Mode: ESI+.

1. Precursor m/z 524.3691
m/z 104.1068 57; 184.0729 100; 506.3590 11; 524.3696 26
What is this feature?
lysophosphatidylcholine; LPC 18:0; C26H54NO7P; [M+H]+. Observed at 1466 s.
Peak formulas, by exact mass: m/z 104.1068 C5H14NO+; m/z 184.0729 C5H15NO4P+; m/z 506.3590 C26H53NO6P+; m/z 524.3696 precursor

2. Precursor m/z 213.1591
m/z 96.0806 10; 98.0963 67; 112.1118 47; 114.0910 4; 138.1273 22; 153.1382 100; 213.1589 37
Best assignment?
Likely formula C11H20N2O2 ([M+H]+, ion C11H21N2O2+). Estimated probability 0.90. Observed at 1868 s.
Peak formulas, by exact mass: m/z 96.0806 C6H10N+; m/z 98.0963 C6H12N+; m/z 112.1118 C7H14N+; m/z 114.0910 C6H12NO+; m/z 138.1273 C9H16N+; m/z 153.1382 C9H17N2+; m/z 213.1589 precursor

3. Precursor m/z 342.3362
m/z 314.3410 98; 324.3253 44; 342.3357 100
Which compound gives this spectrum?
Likely formula C21H43NO2 ([M+H]+, ion C21H44NO2+). Estimated probability 0.89. Observed at 2002 s.
Peak formulas, by exact mass: m/z 314.3410 C20H44NO+; m/z 324.3253 C21H42NO+; m/z 342.3357 precursor

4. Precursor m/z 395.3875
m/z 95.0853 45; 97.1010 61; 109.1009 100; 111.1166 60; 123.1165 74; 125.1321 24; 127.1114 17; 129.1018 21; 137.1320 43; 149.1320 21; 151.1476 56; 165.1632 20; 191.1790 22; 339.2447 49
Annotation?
Formula C26H50O2 ([M+H]+), rings plus double bonds: 2. No structure assigned. Observed at 1911 s.
Peak formulas, by exact mass: m/z 95.0853 C7H11+; m/z 97.1010 C7H13+; m/z 109.1009 C8H13+; m/z 111.1166 C8H15+; m/z 123.1165 C9H15+; m/z 125.1321 C9H17+; m/z 127.1114 C8H15O+; m/z 137.1320 C10H17+; m/z 149.1320 C11H17+; m/z 151.1476 C11H19+; m/z 165.1632 C12H21+; m/z 191.1790 C14H23+

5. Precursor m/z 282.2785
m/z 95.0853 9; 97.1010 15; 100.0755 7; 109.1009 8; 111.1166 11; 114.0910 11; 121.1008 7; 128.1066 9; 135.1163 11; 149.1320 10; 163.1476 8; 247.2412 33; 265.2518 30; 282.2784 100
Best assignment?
C18H35NO, seen as [M+H]+: FA 18:1 amide. Class: fatty acid amide. Observed at 1558 s.
Peak formulas, by exact mass: m/z 95.0853 C7H11+; m/z 97.1010 C7H13+; m/z 100.0755 C5H10NO+; m/z 109.1009 C8H13+; m/z 111.1166 C8H15+; m/z 114.0910 C6H12NO+; m/z 121.1008 C9H13+; m/z 128.1066 C7H14NO+; m/z 135.1163 C10H15+; m/z 149.1320 C11H17+; m/z 247.2412 C18H31+; m/z 265.2518 C18H33O+; m/z 282.2784 precursor

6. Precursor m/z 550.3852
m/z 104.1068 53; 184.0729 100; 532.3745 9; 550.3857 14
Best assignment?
Lipid: LPC 20:1 (C28H56NO7P, [M+H]+). Observed at 1503 s.
Peak formulas, by exact mass: m/z 104.1068 C5H14NO+; m/z 184.0729 C5H15NO4P+; m/z 532.3745 C28H55NO6P+; m/z 550.3857 precursor

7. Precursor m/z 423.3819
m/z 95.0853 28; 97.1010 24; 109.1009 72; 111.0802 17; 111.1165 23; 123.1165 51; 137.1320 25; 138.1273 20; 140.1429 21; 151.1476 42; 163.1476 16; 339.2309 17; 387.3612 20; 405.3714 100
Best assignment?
Ion formula C27H51O3+; adduct and structure open. Estimated probability 0.93. Observed at 1622 s.
Peak formulas, by exact mass: m/z 95.0853 C7H11+; m/z 97.1010 C7H13+; m/z 109.1009 C8H13+; m/z 111.0802 C7H11O+; m/z 111.1165 C8H15+; m/z 123.1165 C9H15+; m/z 137.1320 C10H17+; m/z 151.1476 C11H19+; m/z 163.1476 C12H19+; m/z 387.3612 C27H47O+; m/z 405.3714 C27H49O2+

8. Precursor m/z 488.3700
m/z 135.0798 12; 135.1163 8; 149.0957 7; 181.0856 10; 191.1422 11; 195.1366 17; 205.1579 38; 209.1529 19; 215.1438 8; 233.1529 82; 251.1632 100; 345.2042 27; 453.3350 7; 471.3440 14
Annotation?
Likely formula C30H46O4 ([M+NH4]+, ion C30H50NO4+). Estimated probability 0.96. Observed at 1983 s.
Peak formulas, by exact mass: m/z 135.0798 C9H11O+; m/z 135.1163 C10H15+; m/z 149.0957 C10H13O+; m/z 181.0856 C10H13O3+; m/z 191.1422 C13H19O+; m/z 195.1366 C12H19O2+; m/z 205.1579 C14H21O+; m/z 209.1529 C13H21O2+; m/z 215.1438 C15H19O+; m/z 233.1529 C15H21O2+; m/z 251.1632 C15H23O3+; m/z 345.2042 C21H29O4+; m/z 453.3350 C30H45O3+; m/z 471.3440 C30H47O4+

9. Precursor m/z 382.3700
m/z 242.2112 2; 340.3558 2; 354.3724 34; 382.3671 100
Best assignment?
Ion formula C24H48NO2+; adduct and structure open. Estimated probability 0.99. Observed at 1839 s.
Peak formulas, by exact mass: m/z 242.2112 C14H28NO2+; m/z 340.3558 C22H46NO+; m/z 354.3724 C23H48NO+; m/z 382.3671 precursor

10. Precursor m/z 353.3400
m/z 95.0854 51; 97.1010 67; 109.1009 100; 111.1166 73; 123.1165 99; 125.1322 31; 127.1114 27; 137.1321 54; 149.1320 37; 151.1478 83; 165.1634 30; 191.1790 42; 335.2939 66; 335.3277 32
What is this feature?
Likely formula C23H44O2 ([M+H]+, ion C23H45O2+). Estimated probability 0.91. Observed at 1607 s.
Peak formulas, by exact mass: m/z 95.0854 C7H11+; m/z 97.1010 C7H13+; m/z 109.1009 C8H13+; m/z 111.1166 C8H15+; m/z 123.1165 C9H15+; m/z 125.1322 C9H17+; m/z 127.1114 C8H15O+; m/z 137.1321 C10H17+; m/z 149.1320 C11H17+; m/z 151.1478 C11H19+; m/z 165.1634 C12H21+; m/z 191.1790 C14H23+; m/z 335.3277 C23H43O+

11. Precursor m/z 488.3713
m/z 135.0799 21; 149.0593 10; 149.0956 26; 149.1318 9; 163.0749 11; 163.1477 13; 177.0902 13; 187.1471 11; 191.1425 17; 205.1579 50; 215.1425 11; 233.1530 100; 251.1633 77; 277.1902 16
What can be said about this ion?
Likely formula C30H46O4 ([M+NH4]+, ion C30H50NO4+). Estimated probability 0.96. Observed at 1922 s.
Peak formulas, by exact mass: m/z 135.0799 C9H11O+; m/z 149.0593 C9H9O2+; m/z 149.0956 C10H13O+; m/z 149.1318 C11H17+; m/z 163.0749 C10H11O2+; m/z 163.1477 C12H19+; m/z 177.0902 C11H13O2+; m/z 187.1471 C14H19+; m/z 191.1425 C13H19O+; m/z 205.1579 C14H21O+; m/z 215.1425 C15H19O+; m/z 233.1530 C15H21O2+; m/z 251.1633 C15H23O3+

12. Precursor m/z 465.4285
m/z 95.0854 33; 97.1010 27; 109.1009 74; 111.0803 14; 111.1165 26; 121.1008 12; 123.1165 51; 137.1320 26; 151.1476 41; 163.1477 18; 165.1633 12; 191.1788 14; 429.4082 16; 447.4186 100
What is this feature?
Ion formula C30H57O3+; adduct and structure open. Estimated probability 0.97. Observed at 2016 s.
Peak formulas, by exact mass: m/z 95.0854 C7H11+; m/z 97.1010 C7H13+; m/z 109.1009 C8H13+; m/z 111.0803 C7H11O+; m/z 111.1165 C8H15+; m/z 121.1008 C9H13+; m/z 123.1165 C9H15+; m/z 137.1320 C10H17+; m/z 151.1476 C11H19+; m/z 163.1477 C12H19+; m/z 165.1633 C12H21+; m/z 191.1788 C14H23+; m/z 429.4082 C30H53O+; m/z 447.4186 C30H55O2+

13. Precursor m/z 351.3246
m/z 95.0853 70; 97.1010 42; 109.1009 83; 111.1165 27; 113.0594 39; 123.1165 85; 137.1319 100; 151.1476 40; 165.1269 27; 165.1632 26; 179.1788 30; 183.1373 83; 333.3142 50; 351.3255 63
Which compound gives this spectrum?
Ion formula C23H43O2+; adduct and structure open. Estimated probability 0.98. Observed at 2185 s.
Peak formulas, by exact mass: m/z 95.0853 C7H11+; m/z 97.1010 C7H13+; m/z 109.1009 C8H13+; m/z 111.1165 C8H15+; m/z 113.0594 C6H9O2+; m/z 123.1165 C9H15+; m/z 137.1319 C10H17+; m/z 151.1476 C11H19+; m/z 165.1269 C11H17O+; m/z 165.1632 C12H21+; m/z 179.1788 C13H23+; m/z 183.1373 C11H19O2+; m/z 333.3142 C23H41O+; m/z 351.3255 precursor

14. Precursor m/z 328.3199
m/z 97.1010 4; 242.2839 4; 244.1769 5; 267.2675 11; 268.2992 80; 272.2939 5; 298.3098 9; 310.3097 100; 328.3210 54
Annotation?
Likely formula C20H41NO2 ([M+H]+, ion C20H42NO2+). Estimated probability 0.86. Observed at 1694 s.
Chance of each structure for C20H41NO2 [M+H]+: N-[(2S,3R)-3-hydroxyoctadecan-2-yl]acetamide, CCCCCCCCCCCCCCCC(O)C(C)NC(C)=O 0.10; N-(18-hydroxyoctadecyl)acetamide, CC(=O)NCCCCCCCCCCCCCCCCCCO 0.07; NAE 18:0, CCCCCCCCCCCCCCCCCC(=O)NCCO 0.04; not listed 0.79
Peak formulas, by exact mass: m/z 97.1010 C7H13+; m/z 242.2839 C16H36N+; m/z 267.2675 C18H35O+; m/z 268.2992 C18H38N+; m/z 272.2939 C17H38NO+; m/z 298.3098 C19H40NO+; m/z 310.3097 C20H40NO+; m/z 328.3210 precursor

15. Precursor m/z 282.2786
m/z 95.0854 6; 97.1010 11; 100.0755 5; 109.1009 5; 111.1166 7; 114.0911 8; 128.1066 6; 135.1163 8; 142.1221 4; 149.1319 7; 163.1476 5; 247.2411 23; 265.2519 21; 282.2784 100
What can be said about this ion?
C18H35NO, seen as [M+H]+: FA 18:1 amide. (fatty acid amide). Observed at 1621 s.
Peak formulas, by exact mass: m/z 95.0854 C7H11+; m/z 97.1010 C7H13+; m/z 100.0755 C5H10NO+; m/z 109.1009 C8H13+; m/z 111.1166 C8H15+; m/z 114.0911 C6H12NO+; m/z 128.1066 C7H14NO+; m/z 135.1163 C10H15+; m/z 142.1221 C8H16NO+; m/z 149.1319 C11H17+; m/z 247.2411 C18H31+; m/z 265.2519 C18H33O+; m/z 282.2784 precursor

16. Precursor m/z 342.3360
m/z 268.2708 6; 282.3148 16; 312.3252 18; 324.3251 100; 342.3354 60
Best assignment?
Likely formula C21H43NO2 ([M+H]+, ion C21H44NO2+). Estimated probability 0.94. Observed at 1544 s.
Peak formulas, by exact mass: m/z 282.3148 C19H40N+; m/z 312.3252 C20H42NO+; m/z 324.3251 C21H42NO+; m/z 342.3354 precursor

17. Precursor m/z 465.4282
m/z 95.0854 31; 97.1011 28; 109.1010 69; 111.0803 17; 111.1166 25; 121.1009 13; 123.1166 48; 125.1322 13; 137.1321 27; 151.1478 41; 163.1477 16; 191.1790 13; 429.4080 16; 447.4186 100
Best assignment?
Ion formula C30H57O3+; adduct and structure open. Estimated probability 0.97. Observed at 1946 s.
Peak formulas, by exact mass: m/z 95.0854 C7H11+; m/z 97.1011 C7H13+; m/z 109.1010 C8H13+; m/z 111.0803 C7H11O+; m/z 111.1166 C8H15+; m/z 121.1009 C9H13+; m/z 123.1166 C9H15+; m/z 125.1322 C9H17+; m/z 137.1321 C10H17+; m/z 151.1478 C11H19+; m/z 163.1477 C12H19+; m/z 191.1790 C14H23+; m/z 429.4080 C30H53O+; m/z 447.4186 C30H55O2+

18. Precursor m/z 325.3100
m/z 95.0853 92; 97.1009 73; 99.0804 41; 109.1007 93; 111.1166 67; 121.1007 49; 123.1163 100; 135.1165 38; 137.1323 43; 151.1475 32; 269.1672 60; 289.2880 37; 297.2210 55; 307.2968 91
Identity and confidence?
Likely formula C21H40O2 ([M+H]+, ion C21H41O2+). Estimated probability 0.88. Observed at 1854 s.
Peak formulas, by exact mass: m/z 95.0853 C7H11+; m/z 97.1009 C7H13+; m/z 99.0804 C6H11O+; m/z 109.1007 C8H13+; m/z 111.1166 C8H15+; m/z 121.1007 C9H13+; m/z 123.1163 C9H15+; m/z 135.1165 C10H15+; m/z 137.1323 C10H17+; m/z 151.1475 C11H19+; m/z 289.2880 C21H37+; m/z 307.2968 C21H39O+

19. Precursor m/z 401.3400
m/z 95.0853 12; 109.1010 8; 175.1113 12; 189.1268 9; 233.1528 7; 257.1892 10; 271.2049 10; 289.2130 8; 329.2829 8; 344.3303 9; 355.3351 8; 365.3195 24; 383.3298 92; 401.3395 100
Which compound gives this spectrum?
Ion formula C27H45O2+; adduct and structure open. Class: Steroids and steroid derivatives. Estimated probability 1.00. Observed at 2184 s.
Peak formulas, by exact mass: m/z 95.0853 C7H11+; m/z 109.1010 C8H13+; m/z 175.1113 C12H15O+; m/z 189.1268 C13H17O+; m/z 233.1528 C15H21O2+; m/z 257.1892 C18H25O+; m/z 271.2049 C19H27O+; m/z 329.2829 C23H37O+; m/z 355.3351 C26H43+; m/z 365.3195 C27H41+; m/z 383.3298 C27H43O+; m/z 401.3395 precursor

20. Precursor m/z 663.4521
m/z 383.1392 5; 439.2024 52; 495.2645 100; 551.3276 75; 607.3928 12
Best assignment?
Putatively Tris(2,4-di-tert-butylphenyl)phosphate (C42H63O4P, [M+H]+): CC(C)(C)c1ccc(OP(=O)(Oc2ccc(C(C)(C)C)cc2C(C)(C)C)Oc2ccc(C(C)(C)C)cc2C(C)(C)C)c(C(C)(C)C)c1. Compound class: Organic acids and derivatives / Organic phosphoric acids and derivatives. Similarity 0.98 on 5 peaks. Observed at 2170 s.
Peak formulas, by exact mass: m/z 383.1392 C22H24O4P+; m/z 439.2024 C26H32O4P+; m/z 495.2645 C30H40O4P+; m/z 551.3276 C34H48O4P+; m/z 607.3928 C38H56O4P+

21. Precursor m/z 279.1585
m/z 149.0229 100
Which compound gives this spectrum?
Neutral formula C16H22O4 ([M+H]+); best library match Dibutyl phthalate, SMILES C(CC)COC(=O)c1ccccc1C(=O)OCCCC. Stereochemistry is not determined. (Benzenoids > Benzene and substituted derivatives). Observed at 1830 s.
Peak formulas, by exact mass: m/z 149.0229 C8H5O3+

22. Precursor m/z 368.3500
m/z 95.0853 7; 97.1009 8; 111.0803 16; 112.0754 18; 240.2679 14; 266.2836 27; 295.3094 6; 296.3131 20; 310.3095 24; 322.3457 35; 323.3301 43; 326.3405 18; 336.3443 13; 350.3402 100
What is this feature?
Best formula C23H45NO2 as [M+H]+; not identified further. Observed at 2082 s.
Peak formulas, by exact mass: m/z 95.0853 C7H11+; m/z 97.1009 C7H13+; m/z 111.0803 C7H11O+; m/z 112.0754 C6H10NO+; m/z 240.2679 C16H34N+; m/z 266.2836 C18H36N+; m/z 310.3095 C20H40NO+; m/z 322.3457 C22H44N+; m/z 323.3301 C22H43O+; m/z 326.3405 C21H44NO+; m/z 350.3402 C23H44NO+

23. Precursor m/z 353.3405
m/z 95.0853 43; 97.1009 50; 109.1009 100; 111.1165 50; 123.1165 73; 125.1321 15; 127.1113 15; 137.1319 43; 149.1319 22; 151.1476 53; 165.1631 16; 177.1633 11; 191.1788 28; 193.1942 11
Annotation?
Likely formula C23H44O2 ([M+H]+, ion C23H45O2+). Estimated probability 0.93. Observed at 1474 s.
Peak formulas, by exact mass: m/z 95.0853 C7H11+; m/z 97.1009 C7H13+; m/z 109.1009 C8H13+; m/z 111.1165 C8H15+; m/z 123.1165 C9H15+; m/z 125.1321 C9H17+; m/z 127.1113 C8H15O+; m/z 137.1319 C10H17+; m/z 149.1319 C11H17+; m/z 151.1476 C11H19+; m/z 165.1631 C12H21+; m/z 177.1633 C13H21+; m/z 191.1788 C14H23+; m/z 193.1942 C14H25+

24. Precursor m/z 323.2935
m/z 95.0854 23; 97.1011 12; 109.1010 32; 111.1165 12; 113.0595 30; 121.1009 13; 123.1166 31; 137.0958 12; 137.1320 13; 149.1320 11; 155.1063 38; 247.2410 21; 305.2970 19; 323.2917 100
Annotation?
Precursor ion composition C21H39O2+; no structure assigned. Observed at 1521 s.
Peak formulas, by exact mass: m/z 95.0854 C7H11+; m/z 97.1011 C7H13+; m/z 109.1010 C8H13+; m/z 111.1165 C8H15+; m/z 113.0595 C6H9O2+; m/z 121.1009 C9H13+; m/z 123.1166 C9H15+; m/z 137.0958 C9H13O+; m/z 137.1320 C10H17+; m/z 149.1320 C11H17+; m/z 155.1063 C9H15O2+; m/z 247.2410 C18H31+; m/z 323.2917 precursor

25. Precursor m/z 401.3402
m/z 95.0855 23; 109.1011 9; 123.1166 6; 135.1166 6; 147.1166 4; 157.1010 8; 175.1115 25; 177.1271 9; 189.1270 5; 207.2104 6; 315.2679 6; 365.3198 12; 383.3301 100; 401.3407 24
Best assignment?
Ion formula C27H45O2+; adduct and structure open. Class: Steroids and steroid derivatives. Estimated probability 1.00. Observed at 1809 s.
Peak formulas, by exact mass: m/z 95.0855 C7H11+; m/z 109.1011 C8H13+; m/z 123.1166 C9H15+; m/z 135.1166 C10H15+; m/z 147.1166 C11H15+; m/z 157.1010 C12H13+; m/z 175.1115 C12H15O+; m/z 177.1271 C12H17O+; m/z 189.1270 C13H17O+; m/z 207.2104 C15H27+; m/z 315.2679 C22H35O+; m/z 365.3198 C27H41+; m/z 383.3301 C27H43O+; m/z 401.3407 precursor

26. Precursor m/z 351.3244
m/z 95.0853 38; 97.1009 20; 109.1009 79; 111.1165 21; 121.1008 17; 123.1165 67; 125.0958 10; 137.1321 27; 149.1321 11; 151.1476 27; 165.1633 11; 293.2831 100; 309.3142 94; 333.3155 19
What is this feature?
Ion formula C23H43O2+; adduct and structure open. Estimated probability 0.99. Observed at 1599 s.
Peak formulas, by exact mass: m/z 95.0853 C7H11+; m/z 97.1009 C7H13+; m/z 109.1009 C8H13+; m/z 111.1165 C8H15+; m/z 121.1008 C9H13+; m/z 123.1165 C9H15+; m/z 125.0958 C8H13O+; m/z 137.1321 C10H17+; m/z 149.1321 C11H17+; m/z 151.1476 C11H19+; m/z 165.1633 C12H21+; m/z 293.2831 C20H37O+; m/z 309.3142 C21H41O+; m/z 333.3155 C23H41O+

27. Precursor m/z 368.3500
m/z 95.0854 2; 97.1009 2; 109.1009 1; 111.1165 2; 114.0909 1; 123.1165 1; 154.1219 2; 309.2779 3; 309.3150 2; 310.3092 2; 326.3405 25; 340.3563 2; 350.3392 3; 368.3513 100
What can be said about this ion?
Best ion formula, uncertain: C23H46NO2+. Estimated probability 0.79. Observed at 1523 s.
Peak formulas, by exact mass: m/z 95.0854 C7H11+; m/z 97.1009 C7H13+; m/z 109.1009 C8H13+; m/z 111.1165 C8H15+; m/z 114.0909 C6H12NO+; m/z 123.1165 C9H15+; m/z 154.1219 C9H16NO+; m/z 309.2779 C20H37O2+; m/z 309.3150 C21H41O+; m/z 310.3092 C20H40NO+; m/z 326.3405 C21H44NO+; m/z 340.3563 C22H46NO+; m/z 350.3392 C23H44NO+; m/z 368.3513 precursor

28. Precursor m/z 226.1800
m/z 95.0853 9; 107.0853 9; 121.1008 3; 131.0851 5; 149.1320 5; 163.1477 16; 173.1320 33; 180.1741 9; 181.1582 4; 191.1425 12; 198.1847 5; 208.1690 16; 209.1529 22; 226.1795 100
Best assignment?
Ion formula C13H24NO2+; adduct and structure open. Estimated probability 1.00. Observed at 1651 s.
Peak formulas, by exact mass: m/z 95.0853 C7H11+; m/z 107.0853 C8H11+; m/z 121.1008 C9H13+; m/z 131.0851 C10H11+; m/z 149.1320 C11H17+; m/z 163.1477 C12H19+; m/z 173.1320 C13H17+; m/z 180.1741 C12H22N+; m/z 181.1582 C12H21O+; m/z 191.1425 C13H19O+; m/z 198.1847 C12H24NO+; m/z 208.1690 C13H22NO+; m/z 209.1529 C13H21O2+; m/z 226.1795 precursor

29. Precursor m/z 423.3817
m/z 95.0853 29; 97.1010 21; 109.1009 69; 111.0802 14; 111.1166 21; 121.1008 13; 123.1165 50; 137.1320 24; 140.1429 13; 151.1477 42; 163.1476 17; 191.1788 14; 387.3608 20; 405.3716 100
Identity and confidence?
Ion formula C27H51O3+; adduct and structure open. Estimated probability 0.93. Observed at 1559 s.
Peak formulas, by exact mass: m/z 95.0853 C7H11+; m/z 97.1010 C7H13+; m/z 109.1009 C8H13+; m/z 111.0802 C7H11O+; m/z 111.1166 C8H15+; m/z 121.1008 C9H13+; m/z 123.1165 C9H15+; m/z 137.1320 C10H17+; m/z 151.1477 C11H19+; m/z 163.1476 C12H19+; m/z 191.1788 C14H23+; m/z 387.3608 C27H47O+; m/z 405.3716 C27H49O2+

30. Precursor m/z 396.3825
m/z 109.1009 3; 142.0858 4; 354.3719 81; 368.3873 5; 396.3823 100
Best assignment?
Ion formula C25H50NO2+; adduct and structure open. Estimated probability 0.99. Observed at 2073 s.
Peak formulas, by exact mass: m/z 109.1009 C8H13+; m/z 142.0858 C7H12NO2+; m/z 354.3719 C23H48NO+; m/z 368.3873 C24H50NO+; m/z 396.3823 precursor

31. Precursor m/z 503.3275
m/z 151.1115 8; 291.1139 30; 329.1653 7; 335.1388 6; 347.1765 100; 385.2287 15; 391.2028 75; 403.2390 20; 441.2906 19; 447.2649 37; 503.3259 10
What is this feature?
Likely formula C30H47O4P ([M+H]+, ion C30H48O4P+). Class: Benzene and substituted derivatives. Estimated probability 0.96. Observed at 2081 s.
Chance of each structure for C30H47O4P [M+H]+: bis(2,4-ditert-butylphenyl) 2-hydroxyethyl phosphite, CC(C)(C)c1ccc(OP(OCCO)Oc2ccc(C(C)(C)C)cc2C(C)(C)C)c(C(C)(C)C)c1 0.42; not listed 0.58
Peak formulas, by exact mass: m/z 151.1115 C10H15O+; m/z 291.1139 C16H20O3P+; m/z 335.1388 C18H24O4P+; m/z 347.1765 C20H28O3P+; m/z 391.2028 C22H32O4P+; m/z 403.2390 C24H36O3P+; m/z 447.2649 C26H40O4P+; m/z 503.3259 precursor

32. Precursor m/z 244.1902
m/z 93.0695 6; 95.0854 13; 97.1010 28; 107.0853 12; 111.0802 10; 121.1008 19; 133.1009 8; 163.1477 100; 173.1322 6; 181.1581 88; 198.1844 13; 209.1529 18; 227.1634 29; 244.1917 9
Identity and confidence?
Ion formula C13H26NO3+; adduct and structure open. Estimated probability 1.00. Observed at 1655 s.
Peak formulas, by exact mass: m/z 93.0695 C7H9+; m/z 95.0854 C7H11+; m/z 97.1010 C7H13+; m/z 107.0853 C8H11+; m/z 111.0802 C7H11O+; m/z 121.1008 C9H13+; m/z 133.1009 C10H13+; m/z 163.1477 C12H19+; m/z 173.1322 C13H17+; m/z 181.1581 C12H21O+; m/z 198.1844 C12H24NO+; m/z 209.1529 C13H21O2+; m/z 227.1634 C13H23O3+; m/z 244.1917 precursor

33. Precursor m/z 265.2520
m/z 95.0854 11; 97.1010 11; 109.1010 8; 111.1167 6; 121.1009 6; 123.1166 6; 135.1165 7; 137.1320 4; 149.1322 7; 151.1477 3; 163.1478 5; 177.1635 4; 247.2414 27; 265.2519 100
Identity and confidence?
Ion formula C18H33O+; adduct and structure open. Class: Fatty Acyls. Estimated probability 1.00. Observed at 1769 s.
Peak formulas, by exact mass: m/z 95.0854 C7H11+; m/z 97.1010 C7H13+; m/z 109.1010 C8H13+; m/z 111.1167 C8H15+; m/z 121.1009 C9H13+; m/z 123.1166 C9H15+; m/z 135.1165 C10H15+; m/z 137.1320 C10H17+; m/z 149.1322 C11H17+; m/z 151.1477 C11H19+; m/z 163.1478 C12H19+; m/z 177.1635 C13H21+; m/z 247.2414 C18H31+; m/z 265.2519 precursor

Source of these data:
Species: Homo sapiens
MS platform: LTQ Orbitrap Velos
Preparation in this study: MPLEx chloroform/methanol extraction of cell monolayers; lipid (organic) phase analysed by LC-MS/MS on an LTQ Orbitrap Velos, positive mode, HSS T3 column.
Material: primary human airway epithelial cells
Time: 24 h
Method: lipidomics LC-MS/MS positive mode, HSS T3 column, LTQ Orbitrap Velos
Treatment: icMERS-CoV infection
Title: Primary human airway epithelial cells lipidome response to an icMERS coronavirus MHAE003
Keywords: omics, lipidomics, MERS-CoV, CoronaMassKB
